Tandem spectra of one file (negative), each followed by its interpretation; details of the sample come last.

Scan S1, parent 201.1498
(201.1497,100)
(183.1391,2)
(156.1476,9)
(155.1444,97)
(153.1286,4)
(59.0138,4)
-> Ion formula C11H21O3-; adduct and structure open. (p = 1.00). Energy setting: 27.5.
Peak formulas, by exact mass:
  153.1286 C10H17O- (loss of CH4O2)
  155.1444 C10H19O- (loss of CH2O2)
  201.1497 C11H21O3- (precursor)

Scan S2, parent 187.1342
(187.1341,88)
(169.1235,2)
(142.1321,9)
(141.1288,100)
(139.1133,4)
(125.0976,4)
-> Ion formula C10H19O3-; adduct and structure open. Likely class: Fatty Acyls. (p = 1.00). Energy setting: 27.5.
Peak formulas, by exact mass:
  141.1288 C9H17O- (loss of CH2O2)
  187.1341 C10H19O3- (precursor)

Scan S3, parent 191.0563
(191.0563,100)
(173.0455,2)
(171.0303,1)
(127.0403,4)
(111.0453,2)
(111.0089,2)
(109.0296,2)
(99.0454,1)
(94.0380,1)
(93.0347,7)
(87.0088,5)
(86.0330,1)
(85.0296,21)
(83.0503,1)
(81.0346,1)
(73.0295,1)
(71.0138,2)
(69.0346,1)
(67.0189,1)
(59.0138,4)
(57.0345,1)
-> Putatively Quinic acid (C7H12O6, [M-H]-): C(=O)(O)C1(O)CC(O)C(O)C(O)C1 Regioisomers cannot be ruled out by MS2. Class: Organic oxygen compounds / Organooxygen compounds. Energy setting: 27.5.
Peak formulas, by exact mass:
  57.0345 C3H5O-
  59.0138 C2H3O2- acetate or sugar cross-ring ion
  67.0189 C4H3O-
  69.0346 C4H5O-
  71.0138 C3H3O2-
  73.0295 C3H5O2-
  81.0346 C5H5O-
  83.0503 C5H7O-
  85.0296 C4H5O2-
  87.0088 C3H3O3-
  93.0347 C6H5O- (loss of CH6O5)
  99.0454 C5H7O2- (loss of C2H4O4)
  109.0296 C6H5O2- (loss of CH6O4)
  111.0453 C6H7O2- (loss of CH4O4)
  127.0403 C6H7O3- (loss of CH2O2 + H2O)
  173.0455 C7H9O5- (loss of H2O)
  191.0563 C7H11O6- (precursor)

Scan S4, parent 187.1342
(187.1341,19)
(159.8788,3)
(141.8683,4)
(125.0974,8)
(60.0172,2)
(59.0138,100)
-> Ion formula C10H19O3-; adduct and structure open. (p = 1.00). Energy setting: 27.5.
Peak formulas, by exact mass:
  59.0138 C2H3O2-
  125.0974 C8H13O- (loss of C2H6O2)
  187.1341 C10H19O3- (precursor)

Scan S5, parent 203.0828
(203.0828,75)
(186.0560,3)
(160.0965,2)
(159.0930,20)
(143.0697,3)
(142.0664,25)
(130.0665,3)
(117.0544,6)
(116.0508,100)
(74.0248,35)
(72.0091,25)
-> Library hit: Tryptophan; C11H12N2O2; [M-H]-; NC(Cc1c[nH]c2ccccc12)C(=O)O. (Organoheterocyclic compounds / Indoles and derivatives). Energy setting: 27.5.
Peak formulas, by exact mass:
  72.0091 C2H2NO2-
  74.0248 C2H4NO2- glycinate
  116.0508 C8H6N- (*c1c[nH]c2ccccc12)
  130.0665 C9H8N- (*Cc1c[nH]c2ccccc12)
  142.0664 C10H8N- (loss of CH3NO2)
  159.0930 C10H11N2- (loss of CO2)
  186.0560 C11H8NO2- (loss of NH3)
  203.0828 C11H11N2O2- (precursor)

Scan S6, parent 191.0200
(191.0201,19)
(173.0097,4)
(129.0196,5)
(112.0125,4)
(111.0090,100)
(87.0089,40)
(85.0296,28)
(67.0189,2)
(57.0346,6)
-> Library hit: Citric acid; C6H8O7; [M-H]-; O=C(O)CC(O)(CC(=O)O)C(=O)O. A positional isomer or stereoisomer could give the same spectrum. Class: Carboxylic acids and derivatives. Energy setting: 27.5.
Peak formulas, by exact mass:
  57.0346 C3H5O-
  67.0189 C4H3O-
  85.0296 C4H5O2-
  87.0089 C3H3O3-
  111.0090 C5H3O3- (loss of CH4O4)
  129.0196 C5H5O4- (loss of CH2O3)
  173.0097 C6H5O6- (loss of H2O)
  191.0201 C6H7O7- (precursor)

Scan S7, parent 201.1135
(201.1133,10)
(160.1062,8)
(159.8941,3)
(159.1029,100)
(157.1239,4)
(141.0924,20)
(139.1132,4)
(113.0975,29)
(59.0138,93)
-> Ion formula C10H17O4-; adduct and structure open. (p = 1.00). Energy setting: 27.5.
Peak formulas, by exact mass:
  59.0138 C2H3O2-
  113.0975 C7H13O- (loss of C3H4O3)
  141.0924 C8H13O2- (loss of C2H4O2)
  159.1029 C8H15O3- (loss of C2H2O)
  201.1133 C10H17O4- (precursor)

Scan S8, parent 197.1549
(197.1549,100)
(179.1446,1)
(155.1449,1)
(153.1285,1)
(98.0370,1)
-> Ion C12H21O2-, likely [M-H]- of C12H22O2; structure open. (p = 0.92). Energy setting: 27.5.
Peak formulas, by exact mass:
  153.1285 C10H17O- (loss of C2H4O)
  155.1449 C10H19O- (loss of C2H2O)
  179.1446 C12H19O- (loss of H2O)
  197.1549 C12H21O2- (precursor)

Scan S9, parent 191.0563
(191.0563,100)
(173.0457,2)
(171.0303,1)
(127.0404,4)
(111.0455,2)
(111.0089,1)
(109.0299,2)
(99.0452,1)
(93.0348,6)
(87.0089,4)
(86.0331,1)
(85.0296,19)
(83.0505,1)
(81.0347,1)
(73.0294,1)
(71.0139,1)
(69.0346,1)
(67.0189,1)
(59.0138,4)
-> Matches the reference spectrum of Quinic acid. Formula C7H12O6, ion [M-H]-, structure O=C(O)C1(O)CC(O)C(O)C(O)C1. No standard was run, so an isomer is possible. (Organic oxygen compounds / Organooxygen compounds). Energy setting: 27.5.
Peak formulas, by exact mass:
  59.0138 C2H3O2- acetate or sugar cross-ring ion
  67.0189 C4H3O-
  69.0346 C4H5O-
  71.0139 C3H3O2-
  73.0294 C3H5O2-
  81.0347 C5H5O-
  83.0505 C5H7O-
  85.0296 C4H5O2-
  87.0089 C3H3O3-
  93.0348 C6H5O- (loss of CH6O5)
  99.0452 C5H7O2- (loss of C2H4O4)
  109.0299 C6H5O2- (loss of CH6O4)
  111.0455 C6H7O2- (loss of CH4O4)
  127.0404 C6H7O3- (loss of CH2O2 + H2O)
  173.0457 C7H9O5- (loss of H2O)
  191.0563 C7H11O6- (precursor)

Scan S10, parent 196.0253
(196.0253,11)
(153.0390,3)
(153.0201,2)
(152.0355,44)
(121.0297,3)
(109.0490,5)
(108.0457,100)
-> Ion C8H6NO5-, likely [M-H]- of C8H7NO5; structure open. (p = 0.93). Energy setting: 27.5.
Chance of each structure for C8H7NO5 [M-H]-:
  Ichiba acid, Cc1ncc(C(=O)O)c(C(=O)O)c1O (22%)
  none of these (78%)
Peak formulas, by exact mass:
  108.0457 C6H6NO- (loss of C2O4)
  152.0355 C7H6NO3- (loss of CO2)
  196.0253 C8H6NO5- (precursor)

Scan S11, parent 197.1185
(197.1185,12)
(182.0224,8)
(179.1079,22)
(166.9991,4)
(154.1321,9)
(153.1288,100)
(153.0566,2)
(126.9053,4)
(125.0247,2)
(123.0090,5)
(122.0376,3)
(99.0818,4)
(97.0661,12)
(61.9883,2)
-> Ion formula C11H17O3-; adduct and structure open. (p = 1.00). Energy setting: 27.5.
Peak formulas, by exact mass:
  97.0661 C6H9O-
  153.1288 C10H17O- (loss of CO2)
  179.1079 C11H15O2- (loss of H2O)
  197.1185 C11H17O3- (precursor)

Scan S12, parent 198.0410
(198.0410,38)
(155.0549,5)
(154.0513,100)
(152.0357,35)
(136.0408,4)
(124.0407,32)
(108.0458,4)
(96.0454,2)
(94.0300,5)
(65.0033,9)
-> Ion formula C8H8NO5-; adduct and structure open. Likely class: Pyridines and derivatives. (p = 1.00). Energy setting: 27.5.
Peak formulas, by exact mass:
  65.0033 C4HO-
  94.0300 C5H4NO-
  124.0407 C6H6NO2- (loss of C2H2O3)
  136.0408 C7H6NO2- (loss of CH2O3)
  152.0357 C7H6NO3- (loss of CH2O2)
  154.0513 C7H8NO3- (loss of CO2)
  198.0410 C8H8NO5- (precursor)

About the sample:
Organism listed for the study: Houttuynia cordata
Acquired on: Q Exactive
Title: Reference metabolome of Houttuynia cordata, several tissues, redundant spectra removed
